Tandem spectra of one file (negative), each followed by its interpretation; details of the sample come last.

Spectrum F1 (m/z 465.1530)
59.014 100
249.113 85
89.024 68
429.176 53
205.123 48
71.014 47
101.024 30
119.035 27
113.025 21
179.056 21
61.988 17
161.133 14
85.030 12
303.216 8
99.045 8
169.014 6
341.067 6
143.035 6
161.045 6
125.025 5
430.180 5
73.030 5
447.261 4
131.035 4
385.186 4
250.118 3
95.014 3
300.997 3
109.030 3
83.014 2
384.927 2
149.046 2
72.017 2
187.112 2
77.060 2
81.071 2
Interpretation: Composition C20H30ClO10-; not identified further. Estimated probability 0.94. Collision energy 27.5.

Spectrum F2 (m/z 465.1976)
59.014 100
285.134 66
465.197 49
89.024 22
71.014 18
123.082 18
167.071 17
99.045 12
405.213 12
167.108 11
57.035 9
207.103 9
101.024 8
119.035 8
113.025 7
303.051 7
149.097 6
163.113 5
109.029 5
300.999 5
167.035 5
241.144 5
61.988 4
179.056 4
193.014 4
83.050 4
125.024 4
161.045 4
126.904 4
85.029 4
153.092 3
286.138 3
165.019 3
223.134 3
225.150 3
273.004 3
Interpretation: Composition C20H33O12-; not identified further. Estimated probability 0.97. Collision energy 27.5.

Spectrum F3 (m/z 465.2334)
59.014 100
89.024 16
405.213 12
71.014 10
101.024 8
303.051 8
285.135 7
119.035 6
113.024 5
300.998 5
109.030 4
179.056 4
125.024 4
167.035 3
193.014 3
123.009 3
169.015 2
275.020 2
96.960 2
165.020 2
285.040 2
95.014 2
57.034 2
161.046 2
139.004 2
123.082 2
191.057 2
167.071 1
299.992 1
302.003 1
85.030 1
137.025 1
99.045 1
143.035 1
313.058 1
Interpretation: Composition C21H37O11-; not identified further. Estimated probability 0.99. Collision energy 27.5.

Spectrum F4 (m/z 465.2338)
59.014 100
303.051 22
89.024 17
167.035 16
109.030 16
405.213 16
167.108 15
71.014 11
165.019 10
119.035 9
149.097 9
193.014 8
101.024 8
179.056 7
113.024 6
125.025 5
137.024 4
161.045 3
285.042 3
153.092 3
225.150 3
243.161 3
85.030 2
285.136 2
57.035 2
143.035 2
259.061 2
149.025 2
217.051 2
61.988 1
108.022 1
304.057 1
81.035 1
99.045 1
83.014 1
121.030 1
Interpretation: Composition C21H37O11-; not identified further. Estimated probability 0.99. Collision energy 27.5.

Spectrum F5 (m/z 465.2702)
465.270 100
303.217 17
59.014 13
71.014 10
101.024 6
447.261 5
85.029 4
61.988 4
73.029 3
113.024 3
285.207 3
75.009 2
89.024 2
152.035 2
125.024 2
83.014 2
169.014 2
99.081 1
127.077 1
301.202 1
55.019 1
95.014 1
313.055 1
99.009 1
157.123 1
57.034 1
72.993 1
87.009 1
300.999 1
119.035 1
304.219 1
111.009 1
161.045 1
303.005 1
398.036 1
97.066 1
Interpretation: Composition C22H41O10-; not identified further. Estimated probability 1.00. Collision energy 27.5.

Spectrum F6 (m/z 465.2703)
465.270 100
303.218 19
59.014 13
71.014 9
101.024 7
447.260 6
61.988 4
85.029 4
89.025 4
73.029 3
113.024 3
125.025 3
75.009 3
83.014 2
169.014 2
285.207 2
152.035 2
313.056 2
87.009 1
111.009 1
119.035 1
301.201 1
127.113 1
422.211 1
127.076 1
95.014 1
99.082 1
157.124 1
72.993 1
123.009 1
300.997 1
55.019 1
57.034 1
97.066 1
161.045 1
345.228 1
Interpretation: Composition C22H41O10-; not identified further. Estimated probability 1.00. Collision energy 27.5.

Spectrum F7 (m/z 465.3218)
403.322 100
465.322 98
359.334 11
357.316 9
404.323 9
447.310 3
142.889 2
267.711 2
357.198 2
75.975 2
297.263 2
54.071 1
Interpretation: Ion C27H45O6-, likely [M-H]- of C27H46O6; structure open. Estimated probability 0.97. Collision energy 27.5.

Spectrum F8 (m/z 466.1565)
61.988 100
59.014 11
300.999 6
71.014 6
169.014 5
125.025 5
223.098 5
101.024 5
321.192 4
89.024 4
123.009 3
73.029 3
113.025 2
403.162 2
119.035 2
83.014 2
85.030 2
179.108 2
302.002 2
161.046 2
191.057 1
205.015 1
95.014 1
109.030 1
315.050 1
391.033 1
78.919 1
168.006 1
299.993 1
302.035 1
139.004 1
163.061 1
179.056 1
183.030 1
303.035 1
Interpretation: The ion is best explained as C18H28NO13-. Collision energy 27.5.

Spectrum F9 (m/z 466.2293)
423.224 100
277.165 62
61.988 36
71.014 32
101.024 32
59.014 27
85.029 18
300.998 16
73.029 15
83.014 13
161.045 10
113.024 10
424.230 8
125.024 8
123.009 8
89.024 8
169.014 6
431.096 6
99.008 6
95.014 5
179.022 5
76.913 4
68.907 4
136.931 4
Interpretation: Best ion formula, uncertain: C20H36NO11-. Estimated probability 0.65. Collision energy 27.5.

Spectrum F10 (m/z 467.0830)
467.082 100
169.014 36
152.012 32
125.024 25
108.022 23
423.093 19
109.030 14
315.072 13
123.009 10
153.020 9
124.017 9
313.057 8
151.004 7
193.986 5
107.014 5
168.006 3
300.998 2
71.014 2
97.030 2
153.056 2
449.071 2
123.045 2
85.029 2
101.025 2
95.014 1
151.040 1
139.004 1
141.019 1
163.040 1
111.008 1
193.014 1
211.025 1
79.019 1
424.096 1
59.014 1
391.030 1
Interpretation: Ion C20H19O13-, likely [M-H]- of C20H20O13; structure open. Estimated probability 1.00. Collision energy 27.5.

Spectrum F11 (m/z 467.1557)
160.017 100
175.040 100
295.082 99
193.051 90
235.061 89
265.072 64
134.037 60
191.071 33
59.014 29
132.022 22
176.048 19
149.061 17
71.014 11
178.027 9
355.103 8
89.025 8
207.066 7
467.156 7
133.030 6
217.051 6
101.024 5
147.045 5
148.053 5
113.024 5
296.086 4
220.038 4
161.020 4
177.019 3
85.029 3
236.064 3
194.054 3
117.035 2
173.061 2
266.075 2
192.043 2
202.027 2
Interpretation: Ion C22H27O11-, likely [M-H]- of C22H28O11; structure open. Estimated probability 0.94. Collision energy 27.5.

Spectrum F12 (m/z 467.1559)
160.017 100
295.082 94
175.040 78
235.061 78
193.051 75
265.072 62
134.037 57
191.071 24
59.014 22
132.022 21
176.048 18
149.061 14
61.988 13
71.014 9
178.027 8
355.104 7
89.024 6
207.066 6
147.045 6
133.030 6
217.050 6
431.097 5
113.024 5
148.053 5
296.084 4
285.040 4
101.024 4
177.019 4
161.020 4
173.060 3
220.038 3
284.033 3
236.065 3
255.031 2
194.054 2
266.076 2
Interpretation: Composition C22H27O11-; not identified further. Estimated probability 1.00. Collision energy 27.5.

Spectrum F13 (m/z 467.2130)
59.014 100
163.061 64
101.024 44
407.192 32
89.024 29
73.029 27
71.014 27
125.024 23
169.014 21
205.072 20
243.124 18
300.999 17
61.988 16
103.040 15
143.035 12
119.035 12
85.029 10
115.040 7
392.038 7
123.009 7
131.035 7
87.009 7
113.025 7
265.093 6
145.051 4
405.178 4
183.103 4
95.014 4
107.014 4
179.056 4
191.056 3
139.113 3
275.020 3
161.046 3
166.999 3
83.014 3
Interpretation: Composition C20H35O12-; not identified further. Estimated probability 1.00. Collision energy 27.5.

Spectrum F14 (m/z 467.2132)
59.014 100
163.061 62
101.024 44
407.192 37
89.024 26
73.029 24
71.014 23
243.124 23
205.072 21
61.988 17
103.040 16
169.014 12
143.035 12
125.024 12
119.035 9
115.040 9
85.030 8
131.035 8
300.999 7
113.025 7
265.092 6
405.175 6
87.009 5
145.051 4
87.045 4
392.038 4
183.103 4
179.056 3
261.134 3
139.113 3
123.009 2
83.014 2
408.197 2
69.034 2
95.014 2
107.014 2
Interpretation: Composition C20H35O12-; not identified further. Estimated probability 1.00. Collision energy 27.5.

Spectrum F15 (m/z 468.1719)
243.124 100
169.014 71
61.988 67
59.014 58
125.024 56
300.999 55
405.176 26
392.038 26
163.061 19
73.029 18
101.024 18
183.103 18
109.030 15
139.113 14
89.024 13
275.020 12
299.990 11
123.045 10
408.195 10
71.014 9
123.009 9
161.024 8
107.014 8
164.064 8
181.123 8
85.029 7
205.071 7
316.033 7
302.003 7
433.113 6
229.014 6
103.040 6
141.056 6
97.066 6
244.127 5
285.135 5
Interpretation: Best ion formula, uncertain: C18H30NO13-. Estimated probability 0.57. Collision energy 27.5.

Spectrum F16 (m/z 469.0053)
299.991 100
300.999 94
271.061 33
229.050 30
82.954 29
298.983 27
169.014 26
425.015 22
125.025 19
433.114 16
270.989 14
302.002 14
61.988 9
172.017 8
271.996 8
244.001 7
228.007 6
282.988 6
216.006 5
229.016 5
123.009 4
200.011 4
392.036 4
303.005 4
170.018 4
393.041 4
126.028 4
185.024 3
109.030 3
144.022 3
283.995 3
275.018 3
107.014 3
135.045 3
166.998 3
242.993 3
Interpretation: Ion C21H9O13-, likely [M-H]- of C21H10O13; structure open. Estimated probability 0.95. Collision energy 27.5.
Ranked candidates for C21H10O13 [M-H]-: 0.26 Valoneic acid dilactone, O=C(O)c1cc(O)c(O)c(O)c1Oc1cc2c(=O)oc3c(O)c(O)cc4c(=O)oc(c1O)c2c34 | 0.05 O=C(O)c1cc(Oc2cc3c(=O)oc4c(O)c(O)cc5c(=O)oc(c2O)c3c45)c(O)c(O)c1O | 0.04 Sanguisorbic acid dilactone, O=C(O)c1cc(O)c(O)c(Oc2c(O)c(=O)c3oc(O)c4cc(O)c(=O)c5oc(O)c2c3c45)c1 | 0.65 not listed

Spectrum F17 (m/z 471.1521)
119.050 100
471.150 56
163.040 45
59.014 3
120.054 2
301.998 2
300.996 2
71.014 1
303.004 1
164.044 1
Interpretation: Ion C21H27O12-, likely [M-H]- of C21H28O12; structure open. Estimated probability 1.00. Collision energy 27.5.

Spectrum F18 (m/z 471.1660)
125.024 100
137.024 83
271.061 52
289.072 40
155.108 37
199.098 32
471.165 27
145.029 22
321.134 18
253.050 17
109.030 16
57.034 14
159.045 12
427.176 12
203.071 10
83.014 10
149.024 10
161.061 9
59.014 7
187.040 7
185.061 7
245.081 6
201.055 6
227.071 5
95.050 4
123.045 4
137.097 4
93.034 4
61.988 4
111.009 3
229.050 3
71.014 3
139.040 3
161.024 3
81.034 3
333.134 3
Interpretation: Composition C25H27O9-; not identified further. Estimated probability 0.99. Collision energy 27.5.

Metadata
Species named by the depositors: Bergenia purpurascens
Instrument: Q Exactive
Study: Reference metabolome of Bergenia purpurascens, several tissues, redundant spectra removed
